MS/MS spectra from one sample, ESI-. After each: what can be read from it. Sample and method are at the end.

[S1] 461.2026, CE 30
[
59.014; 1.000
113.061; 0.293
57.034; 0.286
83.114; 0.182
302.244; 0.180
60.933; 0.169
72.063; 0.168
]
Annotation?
Composition C21H33O11-; not identified further. Retention time: 15.2 min.

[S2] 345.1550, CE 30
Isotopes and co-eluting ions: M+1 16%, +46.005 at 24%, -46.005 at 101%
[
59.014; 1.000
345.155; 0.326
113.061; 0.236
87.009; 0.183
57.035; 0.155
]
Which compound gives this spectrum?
Main product ions: 113.061 C6H9O2-, 87.009 C3H3O3-, 59.014 C2H3O2-, 57.035 C3H5O-. Composition C16H25O8-; not identified further. Retention time: 15.2 min.

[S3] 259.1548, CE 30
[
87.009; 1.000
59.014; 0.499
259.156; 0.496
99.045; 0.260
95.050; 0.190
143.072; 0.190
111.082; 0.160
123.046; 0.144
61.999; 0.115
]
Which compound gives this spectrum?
Composition C13H23O5-; not identified further. Retention time: 15.2 min.

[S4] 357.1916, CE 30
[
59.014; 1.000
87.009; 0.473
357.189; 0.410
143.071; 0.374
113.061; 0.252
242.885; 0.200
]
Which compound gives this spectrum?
Composition C18H29O7-; not identified further. Retention time: 15.2 min.

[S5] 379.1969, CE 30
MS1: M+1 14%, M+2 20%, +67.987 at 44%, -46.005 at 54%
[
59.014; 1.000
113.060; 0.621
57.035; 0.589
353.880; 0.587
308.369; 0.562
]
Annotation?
Composition C17H31O9-; not identified further. Retention time: 15.2 min.

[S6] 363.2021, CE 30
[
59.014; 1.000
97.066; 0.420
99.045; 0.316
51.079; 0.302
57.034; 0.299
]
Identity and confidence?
Main product ions: 97.066 C6H9O-, 59.014 C2H3O2-. Composition C17H31O8-; not identified further. Retention time: 15.2 min.

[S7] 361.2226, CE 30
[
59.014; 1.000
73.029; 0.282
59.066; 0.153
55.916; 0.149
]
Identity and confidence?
Composition C18H33O7-; not identified further. Retention time: 15.2 min.

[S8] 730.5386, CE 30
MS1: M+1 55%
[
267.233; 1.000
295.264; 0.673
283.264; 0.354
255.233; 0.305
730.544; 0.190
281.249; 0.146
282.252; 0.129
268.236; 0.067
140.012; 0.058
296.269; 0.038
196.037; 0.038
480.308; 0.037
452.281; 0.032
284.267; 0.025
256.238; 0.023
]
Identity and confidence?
[M-H]- of PE 35:1, C40H78NO8P (rule-based lipid annotation). Retention time: 15.3 min.

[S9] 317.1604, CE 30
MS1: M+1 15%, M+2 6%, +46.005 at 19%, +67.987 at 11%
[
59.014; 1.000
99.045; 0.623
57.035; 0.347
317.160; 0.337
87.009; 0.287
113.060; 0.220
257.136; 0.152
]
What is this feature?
Composition C15H25O7-; not identified further. Retention time: 15.3 min.

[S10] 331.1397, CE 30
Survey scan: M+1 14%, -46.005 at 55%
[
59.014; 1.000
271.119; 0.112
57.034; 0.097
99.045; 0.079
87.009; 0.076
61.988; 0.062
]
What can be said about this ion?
Composition C15H23O8-; not identified further. Retention time: 15.3 min.

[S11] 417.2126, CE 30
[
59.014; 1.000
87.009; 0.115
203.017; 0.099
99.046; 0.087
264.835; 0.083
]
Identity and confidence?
Composition C20H33O9-; not identified further. Retention time: 15.3 min.

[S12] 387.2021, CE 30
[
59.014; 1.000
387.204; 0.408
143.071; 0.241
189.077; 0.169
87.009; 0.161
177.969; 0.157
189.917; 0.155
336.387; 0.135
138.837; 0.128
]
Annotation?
Composition C19H31O8-; not identified further. Retention time: 15.3 min.

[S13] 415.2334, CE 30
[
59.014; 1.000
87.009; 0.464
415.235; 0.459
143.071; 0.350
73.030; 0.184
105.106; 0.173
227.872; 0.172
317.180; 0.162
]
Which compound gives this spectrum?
Main product ions: 143.071 C7H11O3-, 87.009 C3H3O3-, 73.030 C3H5O2-, 59.014 C2H3O2-. Composition C21H35O8-; not identified further. Retention time: 15.3 min.

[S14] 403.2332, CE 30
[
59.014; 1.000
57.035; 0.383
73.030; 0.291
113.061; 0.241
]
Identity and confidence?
Composition C20H35O8-; not identified further. Retention time: 15.3 min.

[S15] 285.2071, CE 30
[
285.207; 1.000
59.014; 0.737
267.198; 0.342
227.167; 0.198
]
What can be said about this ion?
Composition C16H29O4-; not identified further. Retention time: 15.3 min.

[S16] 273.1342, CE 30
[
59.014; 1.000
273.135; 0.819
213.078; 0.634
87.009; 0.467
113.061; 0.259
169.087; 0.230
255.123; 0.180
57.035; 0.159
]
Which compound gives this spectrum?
Fragments: 213.078 C10H13O5-, 113.061 C6H9O2-, 87.009 C3H3O3-, 59.014 C2H3O2-. Composition C13H21O6-; not identified further. Retention time: 15.3 min.

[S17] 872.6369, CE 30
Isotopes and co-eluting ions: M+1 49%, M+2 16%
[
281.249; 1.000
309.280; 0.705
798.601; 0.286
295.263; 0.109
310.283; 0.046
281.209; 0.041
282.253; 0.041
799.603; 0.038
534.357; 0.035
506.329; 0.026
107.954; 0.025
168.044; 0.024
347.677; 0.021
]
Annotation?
Lipid: PC 18:1_20:1 (C46H88NO8P, [M+CH3COO]-). Retention time: 15.3 min.

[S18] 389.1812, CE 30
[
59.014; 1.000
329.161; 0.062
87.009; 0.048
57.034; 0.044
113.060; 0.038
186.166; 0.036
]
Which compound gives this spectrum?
Main product ions: 329.161 C16H25O7-, 59.014 C2H3O2-. Composition C18H29O9-; not identified further. Retention time: 15.3 min.

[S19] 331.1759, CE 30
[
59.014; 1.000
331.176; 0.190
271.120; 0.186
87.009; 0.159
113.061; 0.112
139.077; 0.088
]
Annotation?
Composition C16H27O7-; not identified further. Retention time: 15.3 min.

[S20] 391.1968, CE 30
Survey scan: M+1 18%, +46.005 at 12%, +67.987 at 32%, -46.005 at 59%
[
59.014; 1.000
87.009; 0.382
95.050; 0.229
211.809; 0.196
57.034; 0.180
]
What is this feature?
Composition C18H31O9-; not identified further. Retention time: 15.3 min.

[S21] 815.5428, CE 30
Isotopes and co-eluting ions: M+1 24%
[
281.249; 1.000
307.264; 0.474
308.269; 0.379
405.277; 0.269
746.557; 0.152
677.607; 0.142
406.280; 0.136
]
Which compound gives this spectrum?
Unassigned. Retention time: 15.3 min.

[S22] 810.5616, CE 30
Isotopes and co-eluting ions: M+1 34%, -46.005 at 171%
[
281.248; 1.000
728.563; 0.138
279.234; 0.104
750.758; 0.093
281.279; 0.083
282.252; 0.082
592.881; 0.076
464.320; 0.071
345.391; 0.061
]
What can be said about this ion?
Unknown. Retention time: 15.3 min.

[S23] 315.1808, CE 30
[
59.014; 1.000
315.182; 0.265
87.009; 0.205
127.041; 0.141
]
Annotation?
Composition C16H27O6-; not identified further. Retention time: 15.3 min.

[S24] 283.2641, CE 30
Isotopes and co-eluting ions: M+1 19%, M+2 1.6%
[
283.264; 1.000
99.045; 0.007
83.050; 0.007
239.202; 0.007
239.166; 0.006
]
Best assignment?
Composition C18H35O2-; not identified further. Possibly formed in the source. Retention time: 15.3 min.

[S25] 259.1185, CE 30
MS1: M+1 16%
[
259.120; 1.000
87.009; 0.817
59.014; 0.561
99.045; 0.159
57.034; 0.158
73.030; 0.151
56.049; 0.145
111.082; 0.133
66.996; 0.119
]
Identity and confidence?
Composition C12H19O6-; not identified further. Retention time: 15.3 min.

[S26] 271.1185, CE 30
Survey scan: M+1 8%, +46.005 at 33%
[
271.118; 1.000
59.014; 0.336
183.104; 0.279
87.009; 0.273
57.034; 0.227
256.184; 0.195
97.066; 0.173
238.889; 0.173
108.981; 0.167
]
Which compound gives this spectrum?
Fragment formulas: 183.104 C10H15O3-, 87.009 C3H3O3-, 59.014 C2H3O2-, 57.034 C3H5O-. Composition C13H19O6-; not identified further. Retention time: 15.3 min.

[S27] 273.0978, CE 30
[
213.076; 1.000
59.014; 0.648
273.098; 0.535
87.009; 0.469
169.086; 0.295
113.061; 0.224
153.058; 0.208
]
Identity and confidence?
Assigned ions: 213.076 C10H13O5-, 87.009 C3H3O3-, 59.014 C2H3O2-. Composition C12H17O7-; not identified further. Retention time: 15.3 min.

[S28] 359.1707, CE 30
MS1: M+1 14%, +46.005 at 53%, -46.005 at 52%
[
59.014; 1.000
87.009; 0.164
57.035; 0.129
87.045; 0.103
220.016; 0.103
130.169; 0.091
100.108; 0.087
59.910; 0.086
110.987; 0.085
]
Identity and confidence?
Assigned ions: 87.009 C3H3O3-, 59.014 C2H3O2-, 57.035 C3H5O-. Composition C17H27O8-; not identified further. Retention time: 15.3 min.

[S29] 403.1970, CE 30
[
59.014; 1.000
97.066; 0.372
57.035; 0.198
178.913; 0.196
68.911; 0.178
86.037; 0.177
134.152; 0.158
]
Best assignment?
Composition C19H31O9-; not identified further. Retention time: 15.3 min.

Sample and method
Organism: Caenorhabditis elegans
Acquired on: Thermo Orbitrap ID-X Tribrid
Material: whole worms (day 1 adults)
Genotype: osm-8(dr170) mutant
Method: negative mode lipidomics, C18
Medium: NGM plates with OP50, 51 mM NaCl
Time: day 1 adult
Sample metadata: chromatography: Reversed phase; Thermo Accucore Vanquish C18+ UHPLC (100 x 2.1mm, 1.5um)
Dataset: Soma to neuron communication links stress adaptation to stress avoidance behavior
